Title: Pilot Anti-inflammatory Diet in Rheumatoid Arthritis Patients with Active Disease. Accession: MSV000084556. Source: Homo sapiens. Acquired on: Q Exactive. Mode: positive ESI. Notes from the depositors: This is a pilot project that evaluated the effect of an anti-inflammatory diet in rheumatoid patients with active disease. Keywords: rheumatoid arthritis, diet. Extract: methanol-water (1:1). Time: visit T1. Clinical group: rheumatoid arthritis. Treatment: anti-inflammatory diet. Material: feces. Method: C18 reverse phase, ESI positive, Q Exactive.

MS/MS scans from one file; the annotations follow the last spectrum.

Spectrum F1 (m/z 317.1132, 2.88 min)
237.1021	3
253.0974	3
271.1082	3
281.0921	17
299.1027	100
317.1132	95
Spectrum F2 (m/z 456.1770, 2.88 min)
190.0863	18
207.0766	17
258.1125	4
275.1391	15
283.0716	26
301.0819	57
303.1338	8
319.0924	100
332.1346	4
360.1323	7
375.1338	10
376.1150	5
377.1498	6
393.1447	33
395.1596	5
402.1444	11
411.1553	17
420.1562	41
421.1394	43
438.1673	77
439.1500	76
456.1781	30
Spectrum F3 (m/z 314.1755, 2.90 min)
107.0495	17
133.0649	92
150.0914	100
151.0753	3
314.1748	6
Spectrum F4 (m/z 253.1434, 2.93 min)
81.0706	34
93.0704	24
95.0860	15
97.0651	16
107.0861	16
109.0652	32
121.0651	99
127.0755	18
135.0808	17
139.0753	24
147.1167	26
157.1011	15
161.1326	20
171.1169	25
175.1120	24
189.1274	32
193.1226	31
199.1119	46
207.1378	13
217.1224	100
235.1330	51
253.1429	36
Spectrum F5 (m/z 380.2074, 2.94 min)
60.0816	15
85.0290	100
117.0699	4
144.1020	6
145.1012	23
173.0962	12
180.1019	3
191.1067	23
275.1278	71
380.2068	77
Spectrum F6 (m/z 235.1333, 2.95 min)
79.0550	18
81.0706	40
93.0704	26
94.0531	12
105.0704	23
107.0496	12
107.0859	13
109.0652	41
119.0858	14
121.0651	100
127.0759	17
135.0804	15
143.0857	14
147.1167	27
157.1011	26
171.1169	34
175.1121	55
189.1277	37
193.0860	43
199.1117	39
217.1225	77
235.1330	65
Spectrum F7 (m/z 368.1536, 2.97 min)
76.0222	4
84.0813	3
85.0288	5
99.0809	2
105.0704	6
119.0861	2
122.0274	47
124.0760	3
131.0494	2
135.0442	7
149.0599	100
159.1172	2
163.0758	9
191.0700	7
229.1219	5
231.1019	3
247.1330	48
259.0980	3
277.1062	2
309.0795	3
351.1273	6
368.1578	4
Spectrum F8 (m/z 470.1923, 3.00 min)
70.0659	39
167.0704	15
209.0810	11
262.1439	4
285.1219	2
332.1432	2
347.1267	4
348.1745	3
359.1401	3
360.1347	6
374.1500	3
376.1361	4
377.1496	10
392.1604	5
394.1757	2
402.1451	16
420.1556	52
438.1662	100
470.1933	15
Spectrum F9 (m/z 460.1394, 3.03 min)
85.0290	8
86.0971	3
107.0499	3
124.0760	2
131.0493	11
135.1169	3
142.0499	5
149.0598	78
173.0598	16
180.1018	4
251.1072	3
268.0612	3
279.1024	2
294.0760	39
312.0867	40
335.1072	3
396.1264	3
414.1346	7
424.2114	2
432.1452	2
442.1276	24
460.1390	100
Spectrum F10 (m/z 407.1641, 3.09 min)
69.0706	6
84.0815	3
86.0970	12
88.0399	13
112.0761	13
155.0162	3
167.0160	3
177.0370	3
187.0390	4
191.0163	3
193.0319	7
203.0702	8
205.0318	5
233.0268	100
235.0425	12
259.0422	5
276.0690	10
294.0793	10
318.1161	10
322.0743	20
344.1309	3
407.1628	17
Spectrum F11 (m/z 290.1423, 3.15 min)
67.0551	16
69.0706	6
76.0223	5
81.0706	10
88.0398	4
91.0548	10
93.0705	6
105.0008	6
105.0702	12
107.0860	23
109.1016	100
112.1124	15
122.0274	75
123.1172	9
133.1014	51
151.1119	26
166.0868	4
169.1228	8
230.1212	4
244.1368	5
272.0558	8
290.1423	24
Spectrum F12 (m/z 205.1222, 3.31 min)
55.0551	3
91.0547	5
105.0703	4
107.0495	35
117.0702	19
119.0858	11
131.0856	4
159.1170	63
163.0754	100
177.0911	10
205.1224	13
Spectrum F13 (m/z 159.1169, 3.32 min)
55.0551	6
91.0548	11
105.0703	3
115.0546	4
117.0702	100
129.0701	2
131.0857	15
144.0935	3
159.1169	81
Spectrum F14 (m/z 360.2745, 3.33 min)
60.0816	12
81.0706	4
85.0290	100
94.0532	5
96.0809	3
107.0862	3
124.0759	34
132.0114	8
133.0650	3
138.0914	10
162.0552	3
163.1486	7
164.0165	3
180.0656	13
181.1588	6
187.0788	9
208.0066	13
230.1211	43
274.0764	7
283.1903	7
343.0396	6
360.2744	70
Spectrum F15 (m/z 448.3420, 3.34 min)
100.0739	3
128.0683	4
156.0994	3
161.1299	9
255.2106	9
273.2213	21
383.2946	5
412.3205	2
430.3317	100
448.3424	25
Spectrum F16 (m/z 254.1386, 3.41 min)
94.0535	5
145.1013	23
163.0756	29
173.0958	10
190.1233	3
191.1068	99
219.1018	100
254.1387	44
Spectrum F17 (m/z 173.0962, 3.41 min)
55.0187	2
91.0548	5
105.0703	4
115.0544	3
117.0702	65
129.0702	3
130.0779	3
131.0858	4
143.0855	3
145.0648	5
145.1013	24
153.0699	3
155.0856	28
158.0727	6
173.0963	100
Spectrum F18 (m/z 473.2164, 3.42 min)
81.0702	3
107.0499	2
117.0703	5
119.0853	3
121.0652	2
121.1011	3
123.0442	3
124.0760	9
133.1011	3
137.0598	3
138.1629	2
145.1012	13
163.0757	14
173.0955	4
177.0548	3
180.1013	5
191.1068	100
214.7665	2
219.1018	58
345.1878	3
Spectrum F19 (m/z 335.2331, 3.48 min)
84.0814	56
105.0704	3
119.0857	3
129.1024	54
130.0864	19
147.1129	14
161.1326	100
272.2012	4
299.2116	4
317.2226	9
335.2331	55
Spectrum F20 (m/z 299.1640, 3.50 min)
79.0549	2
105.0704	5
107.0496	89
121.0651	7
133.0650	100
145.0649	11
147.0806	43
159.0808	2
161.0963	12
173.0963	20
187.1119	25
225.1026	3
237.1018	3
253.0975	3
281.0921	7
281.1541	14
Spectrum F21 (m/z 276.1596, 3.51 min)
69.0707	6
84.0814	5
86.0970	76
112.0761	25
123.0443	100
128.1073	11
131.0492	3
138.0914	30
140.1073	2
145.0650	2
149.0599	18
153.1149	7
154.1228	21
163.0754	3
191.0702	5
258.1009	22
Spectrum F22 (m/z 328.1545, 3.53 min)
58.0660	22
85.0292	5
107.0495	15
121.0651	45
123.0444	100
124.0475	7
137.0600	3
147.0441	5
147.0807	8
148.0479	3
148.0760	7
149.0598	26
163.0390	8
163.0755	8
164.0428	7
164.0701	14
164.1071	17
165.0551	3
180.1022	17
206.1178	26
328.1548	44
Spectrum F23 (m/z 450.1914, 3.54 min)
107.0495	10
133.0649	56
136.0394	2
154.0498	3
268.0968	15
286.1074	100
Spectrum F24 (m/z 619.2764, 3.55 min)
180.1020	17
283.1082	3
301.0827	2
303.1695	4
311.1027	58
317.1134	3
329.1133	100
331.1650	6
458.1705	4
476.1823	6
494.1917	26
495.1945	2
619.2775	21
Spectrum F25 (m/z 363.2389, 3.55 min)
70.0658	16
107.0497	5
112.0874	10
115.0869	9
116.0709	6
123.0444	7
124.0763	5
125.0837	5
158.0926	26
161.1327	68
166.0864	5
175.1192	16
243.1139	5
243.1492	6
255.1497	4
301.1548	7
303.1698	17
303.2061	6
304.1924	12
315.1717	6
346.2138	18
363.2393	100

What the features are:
F1 (317.1132): The ion is C16H17N2O5+. (p = 1.00).
Assigned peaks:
- m/z 281.0921 C16H13N2O3+ loss of 2 H2O
- m/z 299.1027 C16H15N2O4+ loss of H2O
- m/z 317.1132 precursor
F2 (456.1770): The ion is C23H26N3O7+. (p = 0.99).
Possible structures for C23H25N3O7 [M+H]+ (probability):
- CN(C)c1ccc(O)c2c(O)c3c(cc12)CC1C(N(C)C)C(=O)C(C(N)=O)=C(O)C1(O)C3=O, p=0.12
- NC(=O)C1=C(O)C2(O)C(=O)C3=C(O)c4c(O)ccc(N5CCCC5)c4CC3CC2C(N)C1=O, p=0.07
- none of these, p=0.81
Assigned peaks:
- m/z 190.0863 C11H12NO2+
- m/z 207.0766 C10H11N2O3+
- m/z 275.1391 C15H19N2O3+
- m/z 283.0716 C15H11N2O4+
- m/z 301.0819 C15H13N2O5+
- m/z 303.1338 C16H19N2O4+
- m/z 319.0924 C15H15N2O6+
- m/z 375.1338 C22H19N2O4+ loss of CH7NO3
- m/z 376.1150 C17H18N3O7+ loss of C6H8
- m/z 377.1498 C22H21N2O4+ loss of CH5NO3
- m/z 393.1447 C22H21N2O5+ loss of CH5NO2
- m/z 411.1553 C22H23N2O6+ loss of CH3NO
- m/z 420.1562 C23H22N3O5+ loss of 2 H2O
- m/z 421.1394 C23H21N2O6+ loss of H2O + NH3
- m/z 438.1673 C23H24N3O6+ loss of H2O
- m/z 439.1500 C23H23N2O7+ loss of NH3
- m/z 456.1781 precursor
F3 (314.1755): Best ion formula, uncertain: C19H24NO3+.
Assigned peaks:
- m/z 107.0495 C7H7O+
- m/z 133.0649 C9H9O+
- m/z 150.0914 C9H12NO+
- m/z 314.1748 precursor
F4 (253.1434): The ion is C14H21O4+. (p = 1.00).
Assigned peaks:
- m/z 81.0706 C6H9+
- m/z 93.0704 C7H9+
- m/z 95.0860 C7H11+
- m/z 97.0651 C6H9O+
- m/z 107.0861 C8H11+
- m/z 109.0652 C7H9O+
- m/z 121.0651 C8H9O+
- m/z 127.0755 C7H11O2+
- m/z 135.0808 C9H11O+
- m/z 139.0753 C8H11O2+
- m/z 147.1167 C11H15+
- m/z 157.1011 C12H13+ loss of C2H8O4
- m/z 161.1326 C12H17+ loss of C2H4O4
- m/z 171.1169 C13H15+ loss of CH6O4
- m/z 175.1120 C12H15O+ loss of C2H6O3
- m/z 189.1274 C13H17O+ loss of CH2O2 + H2O
- m/z 193.1226 C12H17O2+ loss of C2H4O2
- m/z 199.1119 C14H15O+ loss of 3 H2O
- m/z 207.1378 C13H19O2+ loss of CH2O2
- m/z 217.1224 C14H17O2+ loss of 2 H2O
- m/z 235.1330 C14H19O3+ loss of H2O
- m/z 253.1429 precursor
F5 (380.2074): Ion C20H30NO6+, likely [M+H]+ of C20H29NO6; structure open.
Possible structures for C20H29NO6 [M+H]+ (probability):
- CC(Cc1ccc(C(C)C(=O)O)cc1)C(=O)OC(CC(=O)[O-])C[N+](C)(C)C (in silico), p=0.12
- CC(Cc1ccc(C(C)C(=O)OC(CC(=O)[O-])C[N+](C)(C)C)cc1)C(=O)O (in silico), p=0.06
- none of these, p=0.82
Assigned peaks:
- m/z 60.0816 C3H10N+
- m/z 85.0290 C4H5O2+
- m/z 144.1020 C7H14NO2+
- m/z 145.1012 C11H13+
- m/z 173.0962 C12H13O+
- m/z 191.1067 C12H15O2+
- m/z 275.1278 C16H19O4+
- m/z 380.2068 precursor
F6 (235.1333): The ion is C14H19O3+. Co-elutes with F4, which gives this ion as a fragment: possibly formed in the source.
Assigned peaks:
- m/z 79.0550 C6H7+
- m/z 81.0706 C6H9+
- m/z 93.0704 C7H9+
- m/z 105.0704 C8H9+
- m/z 107.0496 C7H7O+
- m/z 107.0859 C8H11+
- m/z 109.0652 C7H9O+
- m/z 119.0858 C9H11+
- m/z 121.0651 C8H9O+
- m/z 127.0759 C7H11O2+
- m/z 135.0804 C9H11O+
- m/z 143.0857 C11H11+ loss of C3H8O3
- m/z 147.1167 C11H15+ loss of C3H4O3
- m/z 157.1011 C12H13+ loss of C2H6O3
- m/z 171.1169 C13H15+ loss of CH2O2 + H2O
- m/z 175.1121 C12H15O+ loss of C2H4O2
- m/z 189.1277 C13H17O+ loss of CH2O2
- m/z 193.0860 C11H13O3+ loss of C3H6
- m/z 199.1117 C14H15O+ loss of 2 H2O
- m/z 217.1225 C14H17O2+ loss of H2O
- m/z 235.1330 precursor
F7 (368.1536): Ion C18H26NO5S+, likely [M+H]+ of C18H25NO5S; structure open.
Assigned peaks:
- m/z 85.0288 C4H5O2+
- m/z 105.0704 C8H9+
- m/z 122.0274 C3H8NO2S+
- m/z 135.0442 C8H7O2+
- m/z 149.0599 C9H9O2+
- m/z 163.0758 C10H11O2+
- m/z 191.0700 C11H11O3+
- m/z 229.1219 C15H17O2+
- m/z 247.1330 C15H19O3+
- m/z 351.1273 C18H23O5S+ loss of NH3
F8 (470.1923): Ion C24H28N3O7+, likely [M+H]+ of C24H27N3O7; structure open. (p = 0.94).
Assigned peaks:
- m/z 70.0659 C4H8N+
- m/z 167.0704 C9H11O3+
- m/z 209.0810 C11H13O4+
- m/z 360.1347 C21H18N3O3+
- m/z 377.1496 C22H21N2O4+ loss of C2H7NO3
- m/z 392.1604 C22H22N3O4+ loss of C2H6O3
- m/z 402.1451 C23H20N3O4+ loss of CH8O3
- m/z 420.1556 C23H22N3O5+ loss of CH6O2
- m/z 438.1662 C23H24N3O6+ loss of CH4O
- m/z 470.1933 precursor
F9 (460.1394): Best ion formula, uncertain: C26H22NO7+. (p = 0.87).
Assigned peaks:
- m/z 85.0290 C4H5O2+
- m/z 131.0493 C9H7O+
- m/z 142.0499 C6H8NO3+
- m/z 149.0598 C9H9O2+
- m/z 173.0598 C11H9O2+
- m/z 180.1018 C10H14NO2+
- m/z 251.1072 C17H15O2+
- m/z 294.0760 C17H12NO4+
- m/z 312.0867 C17H14NO5+
- m/z 414.1346 C25H20NO5+ loss of CH2O2
- m/z 460.1390 precursor
F10 (407.1641): Ion C20H27N2O5S+, likely [M+H]+ of C20H26N2O5S; structure open. Class: Carboxylic acids and derivatives. (p = 0.96).
Assigned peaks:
- m/z 69.0706 C5H9+
- m/z 86.0970 C5H12N+
- m/z 88.0399 C3H6NO2+
- m/z 112.0761 C6H10NO+
- m/z 193.0319 C10H9O2S+
- m/z 203.0702 C12H11O3+
- m/z 205.0318 C11H9O2S+
- m/z 233.0268 C12H9O3S+
- m/z 235.0425 C12H11O3S+
- m/z 259.0422 C14H11O3S+
- m/z 276.0690 C14H14NO3S+
- m/z 294.0793 C14H16NO4S+
- m/z 318.1161 C17H20NO3S+ loss of C3H7NO2
- m/z 322.0743 C15H16NO5S+ loss of C5H11N
- m/z 407.1628 precursor
F11 (290.1423): Ion C13H24NO4S+, likely [M+H]+ of C13H23NO4S; structure open. Class: Carboxylic acids and derivatives. (p = 0.93).
Assigned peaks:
- m/z 67.0551 C5H7+
- m/z 69.0706 C5H9+
- m/z 76.0223 C2H6NS+
- m/z 81.0706 C6H9+
- m/z 88.0398 C3H6NO2+
- m/z 91.0548 C7H7+
- m/z 93.0705 C7H9+
- m/z 105.0008 C3H5O2S+
- m/z 105.0702 C8H9+
- m/z 107.0860 C8H11+
- m/z 109.1016 C8H13+
- m/z 112.1124 C7H14N+
- m/z 122.0274 C3H8NO2S+
- m/z 123.1172 C9H15+
- m/z 133.1014 C10H13+
- m/z 151.1119 C10H15O+
- m/z 166.0868 C9H12NO2+
- m/z 169.1228 C10H17O2+
- m/z 244.1368 C12H22NO2S+ loss of CH2O2
- m/z 290.1423 precursor
F12 (205.1222): The ion is C13H17O2+. (p = 1.00).
Assigned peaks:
- m/z 91.0547 C7H7+
- m/z 107.0495 C7H7O+ loss of C6H10O
- m/z 117.0702 C9H9+ loss of C4H8O2
- m/z 119.0858 C9H11+ loss of C4H6O2
- m/z 131.0856 C10H11+ loss of C3H6O2
- m/z 159.1170 C12H15+ loss of CH2O2
- m/z 163.0754 C10H11O2+ loss of C3H6
- m/z 177.0911 C11H13O2+ loss of C2H4
- m/z 205.1224 precursor
F13 (159.1169): The ion is C12H15+. May be an in-source fragment. (p = 0.99).
Assigned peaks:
- m/z 55.0551 C4H7+
- m/z 91.0548 C7H7+ loss of C5H8
- m/z 117.0702 C9H9+ loss of C3H6
- m/z 131.0857 C10H11+ loss of C2H4
- m/z 159.1169 precursor
F14 (360.2745): [M+H]+ of CAR 12:0;O, C19H37NO5 (rule-based lipid annotation).
Assigned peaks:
- m/z 60.0816 C3H10N+
- m/z 81.0706 C6H9+
- m/z 85.0290 C4H5O2+
- m/z 124.0759 C7H10NO+
- m/z 138.0914 C8H12NO+
- m/z 163.1486 C12H19+
- m/z 181.1588 C12H21O+
- m/z 283.1903 C16H27O4+ loss of C3H11NO
- m/z 360.2744 precursor
F15 (448.3420): The ion is C27H46NO4+. Class: Steroids and steroid derivatives.
Assigned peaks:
- m/z 255.2106 C19H27+
- m/z 273.2213 C19H29O+
- m/z 383.2946 C26H39O2+ loss of CH7NO2
- m/z 430.3317 C27H44NO3+ loss of H2O
- m/z 448.3424 precursor
F16 (254.1386): C13H16O4, seen as [M+NH4]+; assigned to Ibuprofen carboxy acid, CC(Cc1ccc(C(C)C(=O)O)cc1)C(=O)O. Class: Phenylpropanoic acids.
Possible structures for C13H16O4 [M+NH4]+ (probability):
- Ibuprofen carboxy acid, CC(Cc1ccc(C(C)C(=O)O)cc1)C(=O)O, p=0.91
- none of these, p=0.09
Assigned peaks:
- m/z 145.1013 C11H13+
- m/z 163.0756 C10H11O2+ loss of C3H9NO2
- m/z 173.0958 C12H13O+ loss of CH7NO3
- m/z 191.1068 C12H15O2+ loss of CH5NO2
- m/z 219.1018 C13H15O3+ loss of H2O + NH3
- m/z 254.1387 precursor
F17 (173.0962): The ion is C12H13O+. May be an in-source fragment. (p = 1.00).
Assigned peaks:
- m/z 91.0548 C7H7+ loss of C5H6O
- m/z 105.0703 C8H9+ loss of C4H4O
- m/z 117.0702 C9H9+ loss of C3H4O
- m/z 129.0702 C10H9+ loss of C2H4O
- m/z 131.0858 C10H11+ loss of C2H2O
- m/z 143.0855 C11H11+ loss of CH2O
- m/z 145.0648 C10H9O+ loss of C2H4
- m/z 145.1013 C11H13+ loss of CO
- m/z 155.0856 C12H11+ loss of H2O
- m/z 173.0963 precursor
F18 (473.2164): The ion is C26H33O8+. Class: Phenylpropanoic acids.
Assigned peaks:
- m/z 117.0703 C9H9+
- m/z 145.1012 C11H13+
- m/z 163.0757 C10H11O2+
- m/z 191.1068 C12H15O2+
- m/z 219.1018 C13H15O3+
F19 (335.2331): Ion C19H31N2O3+, likely [M+H]+ of C19H30N2O3; structure open.
Possible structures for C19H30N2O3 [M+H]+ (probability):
- CC(C)Cc1ccc(C(C)C(=O)NCCCCC(N)C(=O)O)cc1, p=0.06
- CC(C)Cc1ccc(C(C)C(=O)NC(CCCCN)C(=O)O)cc1, p=0.04
- none of these, p=0.90
Assigned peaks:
- m/z 84.0814 C5H10N+
- m/z 129.1024 C6H13N2O+
- m/z 130.0864 C6H12NO2+
- m/z 147.1129 C6H15N2O2+
- m/z 161.1326 C12H17+
- m/z 317.2226 C19H29N2O2+ loss of H2O
- m/z 335.2331 precursor
F20 (299.1640): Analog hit: Enterodiol | OCC(Cc1cccc(O)c1)C(CO)Cc1cccc(O)c1 | [M+H-H2O]+ | delta +14.0157 | +CH2. Ion formula C19H23O3+. Reads as one more CH2 (methylated form or homolog). The link is tentative.
Assigned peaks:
- m/z 79.0549 C6H7+
- m/z 105.0704 C8H9+
- m/z 107.0496 C7H7O+
- m/z 121.0651 C8H9O+
- m/z 133.0650 C9H9O+
- m/z 145.0649 C10H9O+
- m/z 147.0806 C10H11O+
- m/z 159.0808 C11H11O+
- m/z 161.0963 C11H13O+
- m/z 173.0963 C12H13O+
- m/z 187.1119 C13H15O+
- m/z 281.1541 C19H21O2+ loss of H2O
F21 (276.1596): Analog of Piperanine (O=C(C=CCCc1ccc2c(c1)OCO2)N1CCCCC1); mass difference -12.0000, -C. Likely C16H21NO3, observed as [M+H]+. The link is tentative.
Assigned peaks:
- m/z 69.0707 C5H9+
- m/z 84.0814 C5H10N+
- m/z 86.0970 C5H12N+
- m/z 112.0761 C6H10NO+
- m/z 123.0443 C7H7O2+
- m/z 128.1073 C7H14NO+
- m/z 131.0492 C9H7O+
- m/z 138.0914 C8H12NO+
- m/z 140.1073 C8H14NO+
- m/z 145.0650 C10H9O+
- m/z 149.0599 C9H9O2+
- m/z 154.1228 C9H16NO+
- m/z 163.0754 C10H11O2+
- m/z 191.0702 C11H11O3+ loss of C5H11N
F22 (328.1545): The ion is C19H22NO4+.
Assigned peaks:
- m/z 58.0660 C3H8N+
- m/z 85.0292 C4H5O2+
- m/z 107.0495 C7H7O+
- m/z 121.0651 C8H9O+
- m/z 123.0444 C7H7O2+
- m/z 147.0441 C9H7O2+
- m/z 147.0807 C10H11O+
- m/z 148.0760 C9H10NO+
- m/z 149.0598 C9H9O2+
- m/z 163.0390 C9H7O3+
- m/z 163.0755 C10H11O2+
- m/z 164.0701 C9H10NO2+
- m/z 164.1071 C10H14NO+
- m/z 180.1022 C10H14NO2+
- m/z 206.1178 C12H16NO2+
- m/z 328.1548 precursor
F23 (450.1914): C26H28NO6+ fits the precursor and fragments; [M+H]+ of C26H27NO6. Structure not assigned.
Assigned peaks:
- m/z 107.0495 C7H7O+
- m/z 133.0649 C9H9O+
- m/z 268.0968 C16H14NO3+
- m/z 286.1074 C16H16NO4+
F24 (619.2764): Ion C33H39N4O8+, likely [M+H]+ of C33H38N4O8; structure open.
Assigned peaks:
- m/z 180.1020 C10H14NO2+
- m/z 311.1027 C17H15N2O4+
- m/z 329.1133 C17H17N2O5+
- m/z 331.1650 C18H23N2O4+
- m/z 476.1823 C26H26N3O6+
- m/z 494.1917 C26H28N3O7+
- m/z 619.2775 precursor
F25 (363.2389): Ion C19H31N4O3+, likely [M+H]+ of C19H30N4O3; structure open. Class: Carboxylic acids and derivatives.
Possible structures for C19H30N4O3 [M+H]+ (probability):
- CC(C)Cc1ccc(C(C)C(=O)NC(CCCNC(=N)N)C(=O)O)cc1 (in silico), p=0.14
- C=C1CCC(C(=O)NC(CCCNC(=N)N)C(=O)O)C2C=C(C)CCC12 (in silico), p=0.05
- none of these, p=0.81
Assigned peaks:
- m/z 70.0658 C4H8N+
- m/z 107.0497 C7H7O+
- m/z 112.0874 C5H10N3+
- m/z 115.0869 C5H11N2O+
- m/z 116.0709 C5H10NO2+
- m/z 123.0444 C7H7O2+
- m/z 124.0763 C7H10NO+
- m/z 158.0926 C6H12N3O2+
- m/z 161.1327 C12H17+
- m/z 166.0864 C9H12NO2+
- m/z 175.1192 C6H15N4O2+
- m/z 243.1492 C15H19N2O+
- m/z 255.1497 C16H19N2O+
- m/z 304.1924 C18H26NO3+ loss of CH5N3
- m/z 346.2138 C19H28N3O3+ loss of NH3
- m/z 363.2393 precursor
